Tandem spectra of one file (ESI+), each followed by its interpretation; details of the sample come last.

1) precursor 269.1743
67.0546:578 "C5H7+"
69.0703:291 "C5H9+"
71.0495:363 "C4H7O+"
79.0545:297 "C6H7+"
81.0701:1000 "C6H9+"
93.0700:833 "C7H9+"
95.0856:464 "C7H11+"
97.0649:292 "C6H9O+"
99.0806:358 "C6H11O+"
107.0857:623 "C8H11+"
109.1013:276 "C8H13+"
121.1013:477
127.1119:308 "C8H15O+"
133.1012:310
135.1168:348 "C10H15+"
147.1170:277 "C11H15+"
149.1326:542 "C11H17+"
159.1171:427 "C12H15+"
165.1276:658 "C11H17O+"
233.1541:275 "C15H21O2+"
251.2007:346
269.1747:569 "precursor"
Composition C15H25O4+; not identified further. Elutes at 211 s.

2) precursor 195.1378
55.0548:112 "C4H7+"
67.0547:545 "C5H7+"
69.0703:198 "C5H9+"
79.0545:278 "C6H7+"
81.0701:1000 "C6H9+"
83.0494:116 "C5H7O+"
83.0857:149 "C6H11+"
91.0544:283 "C7H7+"
93.0700:716 "C7H9+"
95.0857:402 "C7H11+"
97.0649:145 "C6H9O+"
107.0857:402 "C8H11+"
117.0700:160 "C9H9+"
121.1013:194
131.0857:186 "C10H11+"
133.1013:382
135.0807:135 "C9H11O+"
135.1169:628 "C10H15+"
149.1327:327 "C11H17+"
159.1171:324 "C12H15+"
177.1276:246 "C12H17O+"
195.1376:331 "precursor"
Composition C12H19O2+; not identified further. Elutes at 225 s.

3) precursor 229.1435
57.0340:61 "C3H5O+"
67.0546:286 "C5H7+"
69.0703:61 "C5H9+"
81.0701:261 "C6H9+"
83.0857:64 "C6H11+"
91.0543:121 "C7H7+"
95.0856:76 "C7H11+"
97.0649:65 "C6H9O+"
105.0700:168 "C8H9+"
107.0856:73 "C8H11+"
109.1013:359 "C8H13+"
119.0856:195 "C9H11+"
121.1012:130
123.1169:213 "C9H15+"
133.1012:67
147.1169:989 "C11H15+"
157.1014:171 "C12H13+"
165.1276:428 "C11H17O+"
173.1175:97
175.1119:214 "C12H15O+"
193.1224:94 "C12H17O2+"
229.1436:1000 "precursor"
[M+H]+ of C12H20O4. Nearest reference: FA 12:2;O2; the fit is partial. Only the carbons, unsaturation and extra oxygens of the chain are known. Belongs to fatty acid. Elutes at 210 s.

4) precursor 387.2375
55.0548:349 "C4H7+"
67.0547:130 "C5H7+"
69.0339:68 "C4H5O+"
69.0703:85 "C5H9+"
79.0545:230 "C6H7+"
81.0701:143 "C6H9+"
83.0494:40 "C5H7O+"
83.0858:306 "C6H11+"
93.0700:45 "C7H9+"
97.1013:940 "C7H13+"
107.0856:302 "C8H11+"
125.0962:1000
135.0805:66 "C9H11O+"
143.1068:112 "C8H15O2+"
153.0912:103 "C9H13O2+"
171.1018:140 "C9H15O3+"
189.1123:602 "C9H17O4+"
199.1331:68 "C11H19O3+"
227.1281:117 "C12H19O4+"
245.1383:56 "C12H21O5+"
369.2286:72 "C20H33O6+"
387.2381:375 "precursor"
Composition C20H35O7+; not identified further. Elutes at 226 s.

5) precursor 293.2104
67.0546:290 "C5H7+"
71.0859:928 "C5H11+"
81.0701:428 "C6H9+"
93.0700:365 "C7H9+"
95.0856:436 "C7H11+"
99.0805:1000 "C6H11O+"
105.0700:362 "C8H9+"
107.0856:373 "C8H11+"
109.0649:261 "C7H9O+"
109.1013:271 "C8H13+"
119.0856:387 "C9H11+"
123.0805:676
133.1012:268
135.1169:258 "C10H15+"
137.0961:253 "C9H13O+"
145.1013:249 "C11H13+"
149.0963:281 "C10H13O+"
151.1119:319 "C10H15O+"
159.1170:250 "C12H15+"
247.0851:304
275.2006:518 "C18H27O2+"
293.2110:463 "precursor"
Composition C18H29O3+; not identified further. Elutes at 210 s.

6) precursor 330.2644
67.0546:241 "C5H7+"
81.0702:285 "C6H9+"
83.0857:158 "C6H11+"
93.0700:238 "C7H9+"
95.0857:1000 "C7H11+"
97.1014:151 "C7H13+"
99.0806:159 "C6H11O+"
107.0857:292 "C8H11+"
109.1014:323 "C8H13+"
119.0856:149 "C9H11+"
121.1013:285
125.0963:215
127.1120:196 "C8H15O+"
133.1012:158
138.0914:199
155.1068:264 "C9H15O2+"
173.1176:296 "C9H17O3+"
174.1125:454 "C8H16NO3+"
209.1539:186
277.2165:285 "C18H29O2+"
293.2110:171
295.2270:204 "C18H31O3+"
Composition C18H36NO4+; not identified further. Elutes at 228 s.

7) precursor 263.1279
71.0496:56 "C4H7O+"
93.0701:63 "C7H9+"
99.0442:288 "C5H7O2+"
109.0649:49 "C7H9O+"
119.0859:54 "C9H11+"
121.0649:69 "C8H9O+"
135.0806:50 "C9H11O+"
147.0807:124 "C10H11O+"
148.0885:437 "C10H12O+•"
149.0600:1000 "C9H9O2+"
157.1013:56 "C12H13+"
161.0964:113 "C11H13O+"
163.0756:79 "C10H11O2+"
175.1122:83 "C12H15O+"
185.0964:63 "C13H13O+"
199.1121:86 "C14H15O+"
203.1069:262 "C13H15O2+"
217.1230:175 "C14H17O2+"
221.1177:299 "C13H17O3+"
227.1077:101 "C15H15O2+"
245.1173:304 "C15H17O3+"
263.1273:497 "precursor"
Composition C15H19O4+; not identified further. Elutes at 222 s.

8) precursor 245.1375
55.0548:204 "C4H7+"
57.0340:139 "C3H5O+"
67.0546:137 "C5H7+"
69.0338:71 "C4H5O+"
69.0702:72 "C5H9+"
79.0544:104 "C6H7+"
81.0701:133 "C6H9+"
83.0857:244 "C6H11+"
93.0699:82 "C7H9+"
95.0856:146
97.1013:788 "C7H13+"
107.0856:256 "C8H11+"
109.1012:58 "C8H13+"
111.0805:56 "C7H11O+"
125.0962:1000
135.0805:110 "C9H11O+"
143.1067:73
153.0910:83 "C9H13O2+"
171.1020:141 "C9H15O3+"
189.1123:765 "C9H17O4+"
227.1276:144
245.1377:601 "precursor"
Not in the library, but it fragments like Diethyl 2-methyl-3-oxosuccinate (CCOC(=O)C(=O)C(C)C(=O)OCC) offset by +42.0470 = +C3H6. So [M+H]+ of C12H20O5. The scaffold is a hypothesis. Elutes at 212 s.

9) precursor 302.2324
71.0495:306 "C4H7O+"
81.0701:114 "C6H9+"
85.0650:110 "C5H9O+"
95.0856:237 "C7H11+"
99.0442:987 "C5H7O2+"
109.1013:119 "C8H13+"
121.1013:179
123.0805:112
127.1118:660 "C8H15O+"
128.0707:146
137.0599:132 "C8H9O2+"
139.1118:444 "C9H15O+"
146.0812:114
147.0441:121
155.1068:1000 "C9H15O2+"
163.1120:201 "C11H15O+"
181.1225:370
209.1539:124 "C13H21O2+"
249.1851:250 "C16H25O2+"
267.1595:116
267.1953:804 "C16H27O3+"
284.1642:113
Ion C16H32NO4+, likely [M+NH4]+ of C16H28O4; structure open. Elutes at 215 s.

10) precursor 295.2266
67.0547:604 "C5H7+"
71.0859:710 "C5H11+"
81.0701:908 "C6H9+"
83.0858:489 "C6H11+"
93.0700:808 "C7H9+"
95.0856:1000 "C7H11+"
97.1013:583 "C7H13+"
99.0806:786 "C6H11O+"
105.0700:448 "C8H9+"
107.0857:959 "C8H11+"
109.1014:569 "C8H13+"
119.0857:496 "C9H11+"
121.1013:646
123.0806:502
125.0963:765
127.1118:779 "C8H15O+"
133.1013:571
135.1169:454 "C10H15+"
151.1120:577 "C10H15O+"
155.1068:466 "C9H15O2+"
276.2316:657
277.2159:838 "C18H29O2+"
Composition C18H31O3+; not identified further. Elutes at 232 s.

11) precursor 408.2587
55.0548:268 "C4H7+"
69.0702:119 "C5H9+"
83.0857:796 "C6H11+"
97.1013:622 "C7H13+"
107.0856:218 "C8H11+"
111.0805:520 "C7H11O+"
125.0962:917
126.0995:160
129.0911:506 "C7H13O2+"
139.0754:170 "C8H11O2+"
143.1068:161 "C8H15O2+"
157.0862:286 "C8H13O3+"
171.1019:165 "C9H15O3+"
175.0967:934 "C8H15O4+"
189.1123:804 "C9H17O4+"
190.1158:143
213.1121:153 "C11H17O4+"
227.1279:250
245.1373:128
355.2122:584 "C19H31O6+"
373.2226:1000 "C19H33O7+"
389.2435:251
Composition C19H38NO8+; not identified further. Elutes at 229 s.

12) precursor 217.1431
55.0548:321 "C4H7+"
57.0340:138 "C3H5O+"
67.0547:171 "C5H7+"
69.0703:466 "C5H9+"
79.0545:236 "C6H7+"
81.0701:276 "C6H9+"
83.0494:107 "C5H7O+"
83.0857:268 "C6H11+"
93.0701:223 "C7H9+"
95.0856:173 "C7H11+"
97.0649:242 "C6H9O+"
97.1013:475 "C7H13+"
107.0856:405 "C8H11+"
109.1013:93 "C8H13+"
111.0804:99 "C7H11O+"
121.1012:93
125.0962:301
135.1169:944 "C10H15+"
153.1275:534 "C10H17O+"
159.1168:115
163.1117:108 "C11H15O+"
217.1429:1000 "precursor"
Composition C11H21O4+; not identified further. Elutes at 216 s.

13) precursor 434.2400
79.0545:53 "C6H7+"
81.0701:96 "C6H9+"
83.0857:206 "C6H11+"
95.0856:130 "C7H11+"
105.0700:54 "C8H9+"
111.0805:153 "C7H11O+"
123.0805:415
125.0962:74
139.0753:53 "C8H11O2+"
141.0911:118 "C8H13O2+"
151.0756:100 "C9H11O2+"
157.0862:137 "C8H13O3+"
169.0863:64 "C9H13O3+"
175.0967:277 "C8H15O4+"
187.0965:143 "C9H15O4+"
189.1123:51 "C9H17O4+"
213.1123:1000 "C11H17O4+"
214.1160:43
227.1280:65 "C12H19O4+"
231.1228:276 "C11H19O5+"
243.1227:206 "C12H19O5+"
399.2013:429 "C20H31O8+"
Ion C20H36NO9+, likely [M+NH4]+ of C20H32O9; structure open. Elutes at 209 s.

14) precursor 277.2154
67.0547:320 "C5H7+"
69.0703:203 "C5H9+"
71.0859:245 "C5H11+"
79.0545:303 "C6H7+"
81.0701:381 "C6H9+"
83.0858:161 "C6H11+"
93.0701:562 "C7H9+"
95.0857:341 "C7H11+"
99.0806:227 "C6H11O+"
105.0700:199 "C8H9+"
107.0856:446 "C8H11+"
109.1013:257 "C8H13+"
119.0857:198 "C9H11+"
121.1013:339
133.1013:239
135.1169:338 "C10H15+"
147.1170:186 "C11H15+"
149.1328:232 "C11H17+"
151.1120:202 "C10H15O+"
161.1328:188 "C12H17+"
163.1119:235 "C11H15O+"
277.2160:1000 "precursor"
Composition C18H29O2+; not identified further. Elutes at 225 s.

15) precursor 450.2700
55.0547:41 "C4H7+"
57.0340:23
67.0546:44 "C5H7+"
69.0339:24
81.0701:22
83.0857:76 "C6H11+"
93.0700:22
97.1013:321 "C7H13+"
107.0856:90 "C8H11+"
109.1012:20
125.0962:553
135.0805:51 "C9H11O+"
143.1068:36
153.0911:54 "C9H13O2+"
171.1017:161 "C9H15O3+"
189.1122:590 "C9H17O4+"
227.1281:792 "C12H19O4+"
228.1314:34
245.1384:1000 "C12H21O5+"
246.1417:39
397.2223:119 "C21H33O7+"
415.2330:274 "C21H35O8+"
Best ion formula, uncertain: C21H40NO9+. Elutes at 235 s.

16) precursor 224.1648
69.0339:24
71.0495:79 "C4H7O+"
82.0654:32
83.0494:21
83.0858:27
85.0650:44 "C5H9O+"
93.0700:21
94.0652:22
97.1014:104 "C7H13+"
107.0857:193 "C8H11+"
108.0810:50 "C7H10N+"
117.0699:24
122.0966:44 "C8H12N+"
125.0963:442
134.0966:1000 "C9H12N+"
136.1123:27
143.1069:683 "C8H15O2+"
146.0966:98 "C10H12N+"
148.1122:31
188.1436:174 "C13H18N+"
206.1543:269 "C13H20NO+"
224.1648:54 "precursor"
Composition C13H22NO2+; not identified further. Elutes at 220 s.

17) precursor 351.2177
93.0700:201 "C7H9+"
95.0856:168 "C7H11+"
99.0442:655 "C5H7O2+"
101.0598:187 "C5H9O2+"
107.0856:259 "C8H11+"
109.0649:234 "C7H9O+"
123.0805:188
125.0598:185 "C7H9O2+"
125.0962:363
135.0804:199 "C9H11O+"
147.1169:190 "C11H15+"
149.0962:216 "C10H13O+"
165.0911:182 "C10H13O2+"
167.1069:191 "C10H15O2+"
183.1018:472 "C10H15O3+"
189.1274:206 "C13H17O+"
195.1016:168 "C11H15O3+"
209.1172:271 "C12H17O3+"
293.1745:324 "C17H25O4+"
315.1955:243 "C20H27O3+"
333.2060:435 "C20H29O4+"
351.2155:1000 "precursor"
Composition C20H31O5+; not identified further. Elutes at 217 s.

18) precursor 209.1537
71.0495:452 "C4H7O+"
81.0701:209 "C6H9+"
84.9599:309
93.0700:328 "C7H9+"
95.0856:189 "C7H11+"
99.0442:639 "C5H7O2+"
107.0856:295 "C8H11+"
109.1013:192 "C8H13+"
121.1013:240
123.0805:1000
131.0856:266 "C10H11+"
133.1013:503
135.0805:227 "C9H11O+"
145.1014:214 "C11H13+"
149.0599:216
149.1327:214 "C11H17+"
151.1120:654 "C10H15O+"
153.0912:247 "C9H13O2+"
173.1326:238 "C13H17+"
191.1067:185
191.1430:196 "C13H19O+"
209.1539:247 "precursor"
Composition C13H21O2+; not identified further. Elutes at 231 s.

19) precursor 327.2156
59.0496:427
67.0546:375 "C5H7+"
81.0701:522 "C6H9+"
83.0494:552 "C5H7O+"
93.0700:474 "C7H9+"
95.0856:688 "C7H11+"
97.0649:412 "C6H9O+"
99.0442:441
99.0806:438
107.0856:531 "C8H11+"
109.1013:417 "C8H13+"
121.1012:410
123.0806:577
125.0962:562
151.1119:337 "C10H15O+"
155.1067:673 "C9H15O2+"
163.1119:1000 "C11H15O+"
193.1224:532 "C12H17O2+"
249.1852:634
273.1848:319
291.1950:742
309.2054:342 "C18H29O4+"
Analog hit: FA 18:3;O2 | [M+H-H2O]+ | delta +34.0055 | +H2O2. That gives C18H31O5+. The link is tentative. Elutes at 215 s.

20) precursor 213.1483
55.0548:206 "C4H7+"
67.0546:635 "C5H7+"
69.0703:271 "C5H9+"
79.0545:298 "C6H7+"
81.0701:1000 "C6H9+"
83.0857:820 "C6H11+"
91.0543:191 "C7H7+"
93.0700:814 "C7H9+"
95.0856:379 "C7H11+"
97.0649:170 "C6H9O+"
107.0856:439 "C8H11+"
111.0805:441 "C7H11O+"
117.0699:142 "C9H9+"
121.1012:226
131.0857:160 "C10H11+"
133.1012:291
135.1169:291 "C10H15+"
149.1327:551 "C11H17+"
157.0862:212 "C8H13O3+"
159.1170:254 "C12H15+"
175.0967:348
195.1382:147 "C12H19O2+"
Composition C12H21O3+; not identified further. Elutes at 227 s.

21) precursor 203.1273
55.0548:205 "C4H7+"
67.0547:36
69.0703:146 "C5H9+"
79.0546:46 "C6H7+"
81.0701:35
83.0857:1000 "C6H11+"
93.0700:106 "C7H9+"
95.0857:77 "C7H11+"
97.0648:36
97.1013:114 "C7H13+"
107.0857:55 "C8H11+"
111.0805:567 "C7H11O+"
121.0649:56 "C8H9O+"
125.0962:152
129.0911:138 "C7H13O2+"
139.0754:329 "C8H11O2+"
139.1116:33
143.1067:50 "C8H15O2+"
157.0862:334 "C8H13O3+"
157.1223:123 "C9H17O2+"
175.0965:31
203.1276:364 "precursor"
Composition C10H19O4+; not identified further. Likely class: Fatty Acyls. Elutes at 213 s.

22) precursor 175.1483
55.0548:38 "C4H7+"
56.9653:34
69.0703:90 "C5H9+"
81.0701:151 "C6H9+"
83.0858:43 "C6H11+"
91.0543:47 "C7H7+"
93.0700:47 "C7H9+"
95.0856:125 "C7H11+"
105.0700:177 "C8H9+"
107.0856:74 "C8H11+"
108.0332:18
117.0385:76
119.0856:541 "C9H11+"
120.0886:24
131.0855:22
133.1012:664
134.0675:29
134.1044:33
143.0724:70
147.1169:120 "C11H15+"
152.0777:36
175.1483:1000 "precursor"
Composition C13H19+; not identified further. Elutes at 209 s.

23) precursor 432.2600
67.0546:76 "C5H7+"
81.0701:103 "C6H9+"
83.0857:154 "C6H11+"
93.0699:82 "C7H9+"
95.0856:91 "C7H11+"
97.1013:282 "C7H13+"
99.0442:114 "C5H7O2+"
107.0856:260 "C8H11+"
109.1013:91 "C8H13+"
111.0804:75 "C7H11O+"
125.0962:490
133.1013:78
135.0805:165 "C9H11O+"
142.1229:90 "C8H16NO+"
153.0911:198 "C9H13O2+"
170.1177:1000 "C9H16NO2+"
171.1018:97 "C9H15O3+"
189.1123:310 "C9H17O4+"
227.1280:372 "C12H19O4+"
244.1544:86 "C12H22NO4+"
245.1382:150 "C12H21O5+"
414.2501:212 "C21H36NO7+"
Ion C21H38NO8+, likely [M+H]+ of C21H37NO8; structure open. Elutes at 216 s.

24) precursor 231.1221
55.0184:35
55.0548:175 "C4H7+"
56.9653:36
57.0340:129 "C3H5O+"
69.0703:141 "C5H9+"
81.0702:50 "C6H9+"
83.0858:1000 "C6H11+"
93.0700:51 "C7H9+"
95.0857:58 "C7H11+"
107.0493:74 "C7H7O+"
111.0806:516 "C7H11O+"
121.0648:53 "C8H9O+"
129.0911:107 "C7H13O2+"
139.0755:87 "C8H11O2+"
157.0863:241 "C8H13O3+"
173.0965:32
175.0967:701 "C8H15O4+"
178.0464:120
187.0518:128
196.0571:122
213.1113:78
231.1221:421 "precursor"
Composition C11H19O5+; not identified further. Elutes at 223 s.

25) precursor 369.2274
55.0548:103 "C4H7+"
67.0547:165 "C5H7+"
81.0702:202 "C6H9+"
83.0858:158 "C6H11+"
93.0700:155 "C7H9+"
95.0857:191 "C7H11+"
97.1013:245 "C7H13+"
99.0806:105 "C6H11O+"
107.0857:234 "C8H11+"
109.1014:194 "C8H13+"
121.1014:152
123.0806:110
125.0962:399
133.1013:115
135.0806:104 "C9H11O+"
135.1169:103 "C10H15+"
139.1119:125 "C9H15O+"
147.1170:118 "C11H15+"
153.0912:148 "C9H13O2+"
189.1124:261 "C9H17O4+"
277.2161:130 "C18H29O2+"
369.2261:1000 "precursor"
Best ion formula, uncertain: C20H33O6+. Elutes at 232 s.

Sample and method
Sample origin: Homo sapiens
Mass spectrometer: Q Exactive
Extract: ethanol-water (9:1)
Material: feces
Clinical group: healthy
Method: C18 positive ESI, Q Exactive
Project: Amerindians UrbanizationGradient
MassIVE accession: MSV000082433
